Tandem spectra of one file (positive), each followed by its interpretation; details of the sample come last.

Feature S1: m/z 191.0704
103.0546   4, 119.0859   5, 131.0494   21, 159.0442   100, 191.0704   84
The ion is C11H11O3+. (p = 1.00). RT 344 s.
Annotated peaks: 103.0546 C8H7+ | 119.0859 C9H11+ | 131.0494 C9H7O+ | 159.0442 C10H7O2+ | 191.0704 precursor

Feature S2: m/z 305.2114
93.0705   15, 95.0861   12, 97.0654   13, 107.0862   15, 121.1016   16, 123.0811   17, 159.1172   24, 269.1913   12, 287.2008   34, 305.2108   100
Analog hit: FA 18:3 | [M+H-H2O]+ | delta +43.9898 | +CO2. That gives C19H29O3+. The formula is firmer than the structure. RT 345 s.
Annotated peaks: 93.0705 C7H9+ | 95.0861 C7H11+ | 97.0654 C6H9O+ | 107.0862 C8H11+ | 121.1016 C9H13+ | 123.0811 C8H11O+ | 159.1172 C12H15+ | 287.2008 C19H27O2+ | 305.2108 precursor

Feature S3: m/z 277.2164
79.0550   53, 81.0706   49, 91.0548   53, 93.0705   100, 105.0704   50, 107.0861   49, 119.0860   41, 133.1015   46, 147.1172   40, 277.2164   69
The ion is C18H29O2+. (p = 1.00). RT 350 s.
Annotated peaks: 79.0550 C6H7+ | 81.0706 C6H9+ | 91.0548 C7H7+ | 93.0705 C7H9+ | 105.0704 C8H9+ | 107.0861 C8H11+ | 119.0860 C9H11+ | 133.1015 C10H13+ | 147.1172 C11H15+ | 277.2164 precursor

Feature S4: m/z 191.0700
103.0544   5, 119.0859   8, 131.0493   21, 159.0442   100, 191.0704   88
The ion is C11H11O3+. (p = 1.00). RT 356 s.
Annotated peaks: 103.0544 C8H7+ | 119.0859 C9H11+ | 131.0493 C9H7O+ | 159.0442 C10H7O2+ | 191.0704 precursor

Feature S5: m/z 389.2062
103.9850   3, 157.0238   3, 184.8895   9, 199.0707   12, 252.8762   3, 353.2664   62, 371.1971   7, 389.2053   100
Unknown. RT 383 s.

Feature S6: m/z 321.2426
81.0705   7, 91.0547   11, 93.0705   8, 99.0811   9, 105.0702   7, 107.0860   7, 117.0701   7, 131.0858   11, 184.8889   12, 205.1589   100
Level 3: related to FA 18:3;O, with +C2H2 (+26.0157 Da). Likely C20H32O3, observed as [M+H]+. Treat the relationship as a lead only. RT 409 s.
Annotated peaks: 81.0705 C6H9+ | 91.0547 C7H7+ | 93.0705 C7H9+ | 99.0811 C6H11O+ | 105.0702 C8H9+ | 107.0860 C8H11+ | 117.0701 C9H9+ | 131.0858 C10H11+ | 205.1589 C14H21O+

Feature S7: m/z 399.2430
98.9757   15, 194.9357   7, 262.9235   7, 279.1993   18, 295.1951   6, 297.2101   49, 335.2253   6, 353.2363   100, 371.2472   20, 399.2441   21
No confident match or formula. RT 491 s.

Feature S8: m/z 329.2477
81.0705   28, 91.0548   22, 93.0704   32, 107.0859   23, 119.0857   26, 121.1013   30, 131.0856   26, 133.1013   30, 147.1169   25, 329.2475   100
The ion is C22H33O2+. Class: Fatty Acyls. (p = 1.00). RT 494 s.
Annotated peaks: 81.0705 C6H9+ | 91.0548 C7H7+ | 93.0704 C7H9+ | 107.0859 C8H11+ | 119.0857 C9H11+ | 121.1013 C9H13+ | 131.0856 C10H11+ | 133.1013 C10H13+ | 147.1169 C11H15+ | 329.2475 precursor

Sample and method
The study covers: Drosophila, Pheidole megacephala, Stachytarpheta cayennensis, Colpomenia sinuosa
Instrument: Q Exactive
Preparation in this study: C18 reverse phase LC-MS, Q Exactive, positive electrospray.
Extract: methanol-water (4:1)
Material: insect
Method: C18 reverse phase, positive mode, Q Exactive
Latitude and longitude as deposited: 21.64 N, 158.07 W
Study: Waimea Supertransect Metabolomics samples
